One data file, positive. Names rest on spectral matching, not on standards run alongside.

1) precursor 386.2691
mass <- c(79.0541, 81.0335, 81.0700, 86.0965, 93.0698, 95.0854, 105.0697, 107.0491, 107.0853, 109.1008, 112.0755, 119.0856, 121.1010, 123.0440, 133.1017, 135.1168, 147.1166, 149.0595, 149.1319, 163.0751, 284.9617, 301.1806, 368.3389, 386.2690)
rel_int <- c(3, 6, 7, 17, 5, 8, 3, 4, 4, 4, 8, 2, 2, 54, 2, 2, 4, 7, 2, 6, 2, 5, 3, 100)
ion <- c("C6H7+", "C5H5O+", "C6H9+", "C5H12N+", "C7H9+", "C7H11+", "C8H9+", "C7H7O+", "C8H11+", "C8H13+", "C6H10NO+", "C9H11+", "C9H13+", "C7H7O2+", "C10H13+", "C10H15+", "C11H15+", "C9H9O2+", "C11H17+", "C10H11O2+", NA, "C19H25O3+ loss of C5H11N", NA, "C24H36NO3+ precursor")
Identity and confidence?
C24H36NO3+; most likely C24H35NO3 as [M+H]+. No structure assigned. Estimated probability 0.84. Retention time: 477 s.
Ranked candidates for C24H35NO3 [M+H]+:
O=C(C=CC=CCCCCCCCCc1ccc(O)c(O)c1)N1CCCCC1 (in silico): 16%
none of these: 84%

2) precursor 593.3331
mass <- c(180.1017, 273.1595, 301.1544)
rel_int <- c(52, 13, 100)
ion <- c("C10H14NO2+", "C16H21N2O2+", "C17H21N2O3+")
What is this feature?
Composition C33H45N4O6+; not identified further. Likely class: Tetrapyrroles and derivatives. Estimated probability 0.92. Retention time: 478 s.

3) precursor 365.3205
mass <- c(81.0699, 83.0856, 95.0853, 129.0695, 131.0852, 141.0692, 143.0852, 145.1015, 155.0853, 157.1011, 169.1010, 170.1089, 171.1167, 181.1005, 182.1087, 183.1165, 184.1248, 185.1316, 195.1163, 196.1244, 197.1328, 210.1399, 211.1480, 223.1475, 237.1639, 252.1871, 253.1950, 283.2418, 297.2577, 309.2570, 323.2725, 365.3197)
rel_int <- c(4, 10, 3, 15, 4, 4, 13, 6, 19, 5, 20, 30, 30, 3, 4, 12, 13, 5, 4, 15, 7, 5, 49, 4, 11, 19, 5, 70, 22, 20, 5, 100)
ion <- c("C6H9+", "C6H11+", "C7H11+", "C10H9+", "C10H11+", "C11H9+", "C11H11+", "C11H13+", "C12H11+", "C12H13+", "C13H13+", "C13H14+•", "C13H15+", "C14H13+", NA, "C14H15+", "C14H16+•", "C14H17+", "C15H15+", "C15H16+•", "C15H17+", NA, "C16H19+", "C17H19+", "C18H21+", "C19H24+•", "C19H25+", "C21H31+ loss of C6H10", "C22H33+ loss of C5H8", "C23H33+ loss of C4H8", "C24H35+ loss of C3H6", "C27H41+ precursor")
Annotation?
Tentative composition C27H41+. Estimated probability 0.75. Retention time: 479 s.

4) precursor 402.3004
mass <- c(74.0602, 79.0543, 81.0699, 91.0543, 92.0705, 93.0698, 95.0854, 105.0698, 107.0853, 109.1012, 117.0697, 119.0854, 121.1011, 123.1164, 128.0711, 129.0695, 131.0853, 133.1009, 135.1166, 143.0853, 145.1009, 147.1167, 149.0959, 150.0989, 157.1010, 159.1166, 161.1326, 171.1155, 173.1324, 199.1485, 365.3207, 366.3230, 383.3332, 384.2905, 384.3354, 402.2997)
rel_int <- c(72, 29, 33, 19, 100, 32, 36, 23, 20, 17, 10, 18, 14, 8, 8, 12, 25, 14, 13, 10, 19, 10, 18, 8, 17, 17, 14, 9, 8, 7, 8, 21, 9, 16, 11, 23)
ion <- c("C3H8NO+", "C6H7+", "C6H9+", "C7H7+", "C3H10NO2+", "C7H9+", "C7H11+", "C8H9+", "C8H11+", "C8H13+", "C9H9+", "C9H11+", "C9H13+", "C9H15+", "C6H10NO2+", "C10H9+", "C10H11+", "C10H13+", "C10H15+", "C11H11+", "C11H13+", "C11H15+", "C10H13O+", NA, "C12H13+", "C12H15+", "C12H17+", NA, "C13H17+", "C15H19+", NA, NA, NA, "C25H38NO2+ loss of H2O", NA, "C25H40NO3+ precursor")
What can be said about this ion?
Composition C25H40NO3+; not identified further. Estimated probability 1.00. Retention time: 480 s.

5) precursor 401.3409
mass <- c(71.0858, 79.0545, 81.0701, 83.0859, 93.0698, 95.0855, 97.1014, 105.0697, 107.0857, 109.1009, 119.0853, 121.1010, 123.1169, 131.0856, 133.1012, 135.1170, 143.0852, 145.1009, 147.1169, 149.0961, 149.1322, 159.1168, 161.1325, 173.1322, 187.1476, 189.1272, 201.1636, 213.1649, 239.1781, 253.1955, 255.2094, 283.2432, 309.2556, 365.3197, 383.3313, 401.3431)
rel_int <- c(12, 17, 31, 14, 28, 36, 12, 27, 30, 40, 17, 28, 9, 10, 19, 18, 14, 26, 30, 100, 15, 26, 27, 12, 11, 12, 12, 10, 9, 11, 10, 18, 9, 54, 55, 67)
ion <- c("C5H11+", "C6H7+", "C6H9+", "C6H11+", "C7H9+", "C7H11+", "C7H13+", "C8H9+", "C8H11+", "C8H13+", "C9H11+", "C9H13+", "C9H15+", "C10H11+", "C10H13+", "C10H15+", "C11H11+", "C11H13+", "C11H15+", "C10H13O+", "C11H17+", "C12H15+", "C12H17+", "C13H17+", "C14H19+", "C13H17O+", "C15H21+", NA, NA, NA, NA, NA, NA, "C27H41+ loss of 2 H2O", "C27H43O+ loss of H2O", "C27H45O2+ precursor")
Best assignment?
C27H45O2+; most likely C27H44O2 as [M+H]+. No structure assigned. Estimated probability 0.78. Retention time: 480 s.

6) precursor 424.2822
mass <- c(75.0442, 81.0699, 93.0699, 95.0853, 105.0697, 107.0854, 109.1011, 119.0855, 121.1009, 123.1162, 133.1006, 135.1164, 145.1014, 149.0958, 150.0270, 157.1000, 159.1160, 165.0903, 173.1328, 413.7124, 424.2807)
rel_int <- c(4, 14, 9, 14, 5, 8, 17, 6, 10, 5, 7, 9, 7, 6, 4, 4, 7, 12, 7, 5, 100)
ion <- c("C3H7O2+", "C6H9+", "C7H9+", "C7H11+", "C8H9+", "C8H11+", "C8H13+", "C9H11+", "C9H13+", "C9H15+", "C10H13+", "C10H15+", "C11H13+", "C10H13O+", NA, NA, "C12H15+", "C10H13O2+", "C13H17+", NA, "C25H39NNaO3+ precursor")
Best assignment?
Composition C25H39NNaO3+; not identified further. Another ion of the same compound would help confirm this. Estimated probability 0.98. Retention time: 481 s.

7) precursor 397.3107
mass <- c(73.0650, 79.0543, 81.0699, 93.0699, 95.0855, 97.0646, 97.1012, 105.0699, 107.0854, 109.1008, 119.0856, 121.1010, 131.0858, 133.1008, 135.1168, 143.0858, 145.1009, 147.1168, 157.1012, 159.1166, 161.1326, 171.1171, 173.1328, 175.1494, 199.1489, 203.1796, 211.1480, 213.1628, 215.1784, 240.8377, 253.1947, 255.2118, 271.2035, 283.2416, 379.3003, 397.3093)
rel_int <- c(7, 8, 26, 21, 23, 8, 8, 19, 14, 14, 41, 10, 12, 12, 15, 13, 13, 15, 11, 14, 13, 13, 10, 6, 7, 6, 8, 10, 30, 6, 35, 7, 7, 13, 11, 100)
ion <- c("C4H9O+", "C6H7+", "C6H9+", "C7H9+", "C7H11+", "C6H9O+", "C7H13+", "C8H9+", "C8H11+", "C8H13+", "C9H11+", "C9H13+", "C10H11+", "C10H13+", "C10H15+", "C11H11+", "C11H13+", "C11H15+", "C12H13+", "C12H15+", "C12H17+", "C13H15+", "C13H17+", NA, "C15H19+", "C15H23+", "C16H19+", "C16H21+", "C16H23+", NA, "C19H25+", NA, NA, "C21H31+", "C27H39O+ loss of H2O", "C27H41O2+ precursor")
Best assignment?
Composition C27H41O2+; not identified further. Estimated probability 1.00. Retention time: 482 s.
Ranked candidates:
diosgenin, CC1CCC2(OC1)OC1CC3C4CC=C5CC(O)CCC5(C)C4CCC3(C)C1C2C as [M+H-H2O]+: 13%
Pseudodiosgenin, CC1=C(CCC(C)CO)OC2CC3C4CC=C5CC(O)CCC5(C)C4CCC3(C)C12 as [M+H-H2O]+: 8%
C=C(C)CCC1=C(C)C2C(CC3C4CC=C5CC(O)CCC5(C)C4CCC32C)O1 as [M+H]+: 8%
none of these: 71%

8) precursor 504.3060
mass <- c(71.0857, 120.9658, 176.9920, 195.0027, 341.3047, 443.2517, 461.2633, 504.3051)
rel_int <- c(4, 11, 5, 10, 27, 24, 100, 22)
ion <- c(NA, NA, "C3H7NaO5P+", "C3H9NaO6P+", "C21H41O3+", "C21H41NaO6P+ loss of C2H7NO", "C21H43NaO7P+ loss of C2H5N", "C23H48NNaO7P+ precursor")
What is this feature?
LPE 18:0, C23H48NO7P, [M+Na]+ (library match). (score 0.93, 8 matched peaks). Retention time: 482 s.

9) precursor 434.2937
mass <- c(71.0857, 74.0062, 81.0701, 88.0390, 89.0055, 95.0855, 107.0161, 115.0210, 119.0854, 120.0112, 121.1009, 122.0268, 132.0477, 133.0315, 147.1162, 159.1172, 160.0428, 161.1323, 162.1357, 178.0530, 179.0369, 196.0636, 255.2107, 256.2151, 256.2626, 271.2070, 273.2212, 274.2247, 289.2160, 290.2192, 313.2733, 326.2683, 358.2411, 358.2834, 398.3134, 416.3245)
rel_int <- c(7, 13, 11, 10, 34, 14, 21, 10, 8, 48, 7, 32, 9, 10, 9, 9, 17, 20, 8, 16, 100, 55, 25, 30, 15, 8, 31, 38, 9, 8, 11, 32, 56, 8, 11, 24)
ion <- c("C5H11+", "C2H4NS+", "C6H9+", "C3H6NO2+", "C3H5OS+", "C7H11+", "C3H7O2S+", "C5H7OS+", "C9H11+", "C3H6NO2S+", "C9H13+", "C3H8NO2S+", "C5H10NOS+", "C5H9O2S+", "C11H15+", "C12H15+", "C6H10NO2S+", "C12H17+", NA, "C6H12NO3S+", "C6H11O4S+", "C6H14NO4S+", "C19H27+", NA, "C16H34NO+", NA, "C19H29O+", NA, "C19H29O2+", NA, "C19H37O3+", "C19H36NO3+", "C19H36NO3S+ loss of C3H8O2", NA, NA, NA)
What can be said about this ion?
C22H44NO5S+; most likely C22H43NO5S as [M+H]+. No structure assigned. Estimated probability 0.94. Retention time: 484 s.
Ranked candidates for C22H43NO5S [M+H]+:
CCCCCCCCCCCCCCCC(=O)NC(CSCC(O)CO)C(=O)O: 50%
CCCCCCCCCCCCCCCC(=O)NC(CSC(CO)CO)C(=O)O: 9%
none of these: 41%

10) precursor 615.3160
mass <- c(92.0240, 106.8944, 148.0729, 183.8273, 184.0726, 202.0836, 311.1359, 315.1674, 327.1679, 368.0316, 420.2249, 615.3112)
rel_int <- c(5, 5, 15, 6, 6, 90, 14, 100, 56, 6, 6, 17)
ion <- c("C4H2N3+", NA, "C7H11NNaO+", NA, "C10H11NNaO+", "C10H13NNaO2+", NA, "C16H24N2NaO3+", "C17H24N2NaO3+", NA, "C23H31N3NaO3+", "C33H44N4NaO6+ precursor")
Which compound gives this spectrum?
C33H44N4NaO6+; most likely C33H44N4O6 as [M+Na]+. No structure assigned. Estimated probability 0.96. Retention time: 484 s.
Ranked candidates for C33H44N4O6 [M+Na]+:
C=CC1=C(C)C(Cc2[nH]c(CC3=C(CCC(=O)O)C(C)C(=CC4NC(=O)C(C)C4CC)N3)c(CCC(=O)O)c2C)NC1=O: 14%
none of these: 86%

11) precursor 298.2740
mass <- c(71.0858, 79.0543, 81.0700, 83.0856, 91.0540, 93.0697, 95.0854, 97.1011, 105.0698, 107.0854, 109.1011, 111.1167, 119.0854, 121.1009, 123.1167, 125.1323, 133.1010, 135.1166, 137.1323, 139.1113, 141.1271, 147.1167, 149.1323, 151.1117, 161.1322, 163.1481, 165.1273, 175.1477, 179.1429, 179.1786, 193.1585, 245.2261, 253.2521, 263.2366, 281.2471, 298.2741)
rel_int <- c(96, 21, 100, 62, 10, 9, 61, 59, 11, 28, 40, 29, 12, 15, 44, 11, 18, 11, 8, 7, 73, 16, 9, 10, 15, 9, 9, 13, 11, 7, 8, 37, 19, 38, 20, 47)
ion <- c("C5H11+", "C6H7+", "C6H9+", "C6H11+", "C7H7+", "C7H9+", "C7H11+", "C7H13+", "C8H9+", "C8H11+", "C8H13+", "C8H15+", "C9H11+", "C9H13+", "C9H15+", "C9H17+", "C10H13+", "C10H15+", "C10H17+", "C9H15O+", "C9H17O+", "C11H15+", "C11H17+", "C10H15O+", "C12H17+", "C12H19+", NA, NA, NA, "C13H23+", NA, "C18H29+ loss of 2 H2O + NH3", "C17H33O+ loss of CH3NO", "C18H31O+ loss of H2O + NH3", "C18H33O2+ loss of NH3", "C18H36NO2+ precursor")
Which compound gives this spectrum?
Composition C18H36NO2+; not identified further. Likely class: Fatty Acyls. Estimated probability 1.00. Retention time: 486 s.

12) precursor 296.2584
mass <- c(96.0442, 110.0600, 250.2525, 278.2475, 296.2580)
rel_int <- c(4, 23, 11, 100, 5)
ion <- c("C5H6NO+", "C6H8NO+", "C17H32N+ loss of CH2O2", "C18H32NO+ loss of H2O", "C18H34NO2+ precursor")
What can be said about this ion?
Composition C18H34NO2+; not identified further. Estimated probability 0.99. Retention time: 486 s.

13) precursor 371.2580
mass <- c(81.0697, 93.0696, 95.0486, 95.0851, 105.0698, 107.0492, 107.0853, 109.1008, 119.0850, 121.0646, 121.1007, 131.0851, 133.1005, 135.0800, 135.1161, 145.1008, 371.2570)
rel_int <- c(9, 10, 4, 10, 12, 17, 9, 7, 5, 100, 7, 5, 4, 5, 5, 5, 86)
ion <- c("C6H9+", "C7H9+", "C6H7O+", "C7H11+", "C8H9+", "C7H7O+", "C8H11+", "C8H13+", "C9H11+", "C8H9O+", "C9H13+", "C10H11+", "C10H13+", "C9H11O+", "C10H15+", "C11H13+", "C24H35O3+ precursor")
Annotation?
C24H35O3+; most likely C24H34O3 as [M+H]+. No structure assigned. Estimated probability 0.81. Retention time: 488 s.
Ranked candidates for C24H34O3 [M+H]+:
3-Oxochola-1,4-dien-24-oic Acid, CC(CCC(=O)O)C1CCC2C3CCC4=CC(=O)C=CC4(C)C3CCC12C: 33%
CC12CC3(CC3)C(=O)C=C1CCC1C2CCC2(C)C(CCC(=O)O)CCC12: 4%
none of these: 63%

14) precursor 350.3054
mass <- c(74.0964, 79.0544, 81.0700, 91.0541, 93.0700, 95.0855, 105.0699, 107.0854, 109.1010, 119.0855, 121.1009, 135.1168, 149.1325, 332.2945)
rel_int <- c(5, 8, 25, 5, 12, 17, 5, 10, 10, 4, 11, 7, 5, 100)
ion <- c("C4H12N+", "C6H7+", "C6H9+", "C7H7+", "C7H9+", "C7H11+", "C8H9+", "C8H11+", "C8H13+", "C9H11+", "C9H13+", "C10H15+", "C11H17+", "C22H38NO+ loss of H2O")
Identity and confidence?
Composition C22H40NO2+; not identified further. Estimated probability 1.00. Retention time: 489 s.

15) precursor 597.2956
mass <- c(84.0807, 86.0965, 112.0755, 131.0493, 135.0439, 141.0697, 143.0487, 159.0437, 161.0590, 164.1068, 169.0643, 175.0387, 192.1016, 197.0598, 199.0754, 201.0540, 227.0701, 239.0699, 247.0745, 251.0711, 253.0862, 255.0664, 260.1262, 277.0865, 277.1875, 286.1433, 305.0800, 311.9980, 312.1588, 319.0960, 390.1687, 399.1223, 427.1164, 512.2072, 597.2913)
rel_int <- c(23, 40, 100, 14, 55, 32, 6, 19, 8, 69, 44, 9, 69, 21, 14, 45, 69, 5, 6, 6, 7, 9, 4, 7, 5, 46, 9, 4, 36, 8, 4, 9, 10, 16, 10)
ion <- c("C5H10N+", "C5H12N+", "C6H10NO+", "C9H7O+", "C8H7O2+", "C11H9+", "C10H7O+", "C10H7O2+", "C10H9O2+", "C10H14NO+", "C12H9O+", "C10H7O3+", "C11H14NO2+", "C13H9O2+", "C13H11O2+", "C12H9O3+", "C14H11O3+", "C15H11O3+", "C17H11O2+", "C16H11O3+", "C16H13O3+", NA, NA, "C18H13O3+", NA, "C17H20NO3+", "C19H13O4+", NA, "C19H22NO3+", "C20H15O4+", "C24H24NO4+", "C25H19O5+", "C26H19O6+", "C31H30NO6+ loss of C5H11N", "C36H41N2O6+ precursor")
Annotation?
C36H41N2O6+; most likely C36H40N2O6 as [M+H]+. No structure assigned. Estimated probability 0.98. Retention time: 489 s.

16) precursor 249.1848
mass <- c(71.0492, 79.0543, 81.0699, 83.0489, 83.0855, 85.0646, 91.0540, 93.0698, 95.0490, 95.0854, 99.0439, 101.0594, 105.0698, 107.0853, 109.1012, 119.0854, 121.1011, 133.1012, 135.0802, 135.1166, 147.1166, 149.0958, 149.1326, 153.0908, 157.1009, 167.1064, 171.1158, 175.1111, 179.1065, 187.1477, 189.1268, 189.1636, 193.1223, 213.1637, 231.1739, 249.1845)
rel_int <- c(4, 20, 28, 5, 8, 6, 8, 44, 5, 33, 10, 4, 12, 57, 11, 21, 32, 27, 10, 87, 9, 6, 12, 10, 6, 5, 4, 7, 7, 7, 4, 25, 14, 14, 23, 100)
ion <- c("C4H7O+", "C6H7+", "C6H9+", "C5H7O+", "C6H11+", "C5H9O+", "C7H7+", "C7H9+", "C6H7O+", "C7H11+", "C5H7O2+", "C5H9O2+", "C8H9+", "C8H11+", "C8H13+", "C9H11+", "C9H13+", "C10H13+", "C9H11O+", "C10H15+", "C11H15+", "C10H13O+", "C11H17+", "C9H13O2+ loss of C7H12", NA, "C10H15O2+ loss of C6H10", "C13H15+ loss of C3H10O2", "C12H15O+ loss of C4H10O", "C11H15O2+ loss of C5H10", "C14H19+ loss of C2H6O2", "C13H17O+ loss of C3H8O", "C14H21+ loss of C2H4O2", "C12H17O2+ loss of C4H8", "C16H21+ loss of 2 H2O", "C16H23O+ loss of H2O", "C16H25O2+ precursor")
What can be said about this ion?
Composition C16H25O2+; not identified further. Estimated probability 1.00. Retention time: 490 s.

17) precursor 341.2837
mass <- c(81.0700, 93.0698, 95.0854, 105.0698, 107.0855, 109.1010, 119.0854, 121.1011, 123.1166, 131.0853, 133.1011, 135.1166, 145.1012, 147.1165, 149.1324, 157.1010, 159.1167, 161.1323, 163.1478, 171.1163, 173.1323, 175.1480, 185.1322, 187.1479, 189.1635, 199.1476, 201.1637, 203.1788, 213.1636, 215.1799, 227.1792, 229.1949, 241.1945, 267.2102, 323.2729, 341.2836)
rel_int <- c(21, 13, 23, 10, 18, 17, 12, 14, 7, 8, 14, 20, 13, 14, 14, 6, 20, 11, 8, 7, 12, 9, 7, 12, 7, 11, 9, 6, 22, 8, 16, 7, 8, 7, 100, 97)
ion <- c("C6H9+", "C7H9+", "C7H11+", "C8H9+", "C8H11+", "C8H13+", "C9H11+", "C9H13+", "C9H15+", "C10H11+", "C10H13+", "C10H15+", "C11H13+", "C11H15+", "C11H17+", "C12H13+", "C12H15+", "C12H17+", "C12H19+", "C13H15+", "C13H17+", "C13H19+", "C14H17+", "C14H19+", "C14H21+", "C15H19+", "C15H21+", "C15H23+", "C16H21+", "C16H23+", "C17H23+", "C17H25+", "C18H25+", "C20H27+ loss of C4H10O", "C24H35+ loss of H2O", "C24H37O+ precursor")
What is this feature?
Composition C24H37O+; not identified further. Estimated probability 1.00. Retention time: 490 s.
Ranked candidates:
CC(CCC=O)C1CCC2C3CCC4CC(O)CCC4(C)C3=CCC12C as [M+H-H2O]+: 4%
CC(=O)CCCC1CCC2C3CC=C4CC(O)CCC4(C)C3CCC12C as [M+H-H2O]+: 3%
Lithocholic acid, CC(CCC(=O)O)C1CCC2C3CCC4CC(O)CCC4(C)C3CCC12C as [M+H-2H2O]+: 3%
none of these: 90%

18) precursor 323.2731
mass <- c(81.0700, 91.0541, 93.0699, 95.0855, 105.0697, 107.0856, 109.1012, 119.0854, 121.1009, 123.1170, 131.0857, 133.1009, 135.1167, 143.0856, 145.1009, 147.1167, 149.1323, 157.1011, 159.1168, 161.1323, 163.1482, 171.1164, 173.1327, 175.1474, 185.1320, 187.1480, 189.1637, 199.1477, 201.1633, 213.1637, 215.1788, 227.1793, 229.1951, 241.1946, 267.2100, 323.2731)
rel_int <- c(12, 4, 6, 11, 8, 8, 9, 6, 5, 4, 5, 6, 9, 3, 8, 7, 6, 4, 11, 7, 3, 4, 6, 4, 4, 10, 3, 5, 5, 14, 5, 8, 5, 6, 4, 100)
ion <- c("C6H9+", "C7H7+", "C7H9+", "C7H11+", "C8H9+", "C8H11+", "C8H13+", "C9H11+", "C9H13+", "C9H15+", "C10H11+", "C10H13+", "C10H15+", "C11H11+", "C11H13+", "C11H15+", "C11H17+", "C12H13+", "C12H15+", "C12H17+", "C12H19+", "C13H15+", "C13H17+", "C13H19+", "C14H17+", "C14H19+", "C14H21+", "C15H19+", "C15H21+", "C16H21+", "C16H23+", "C17H23+ loss of C7H12", "C17H25+ loss of C7H10", "C18H25+ loss of C6H10", "C20H27+ loss of C4H8", "C24H35+ precursor")
Which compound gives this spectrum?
Composition C24H35+; not identified further. Estimated probability 0.94. Retention time: 491 s.

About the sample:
The study covers: Homo sapiens, Solanum lycopersicum
Mass spectrometer: Q Exactive
Group: mixture percent fecal 1_fecal 2_tomato_serum: 0_75_0_25
Extract: 70/30 methanol/water, SPE
Material: mixture of extracts
Method: C18-polar chromatography, positive mode, Q Exactive
Data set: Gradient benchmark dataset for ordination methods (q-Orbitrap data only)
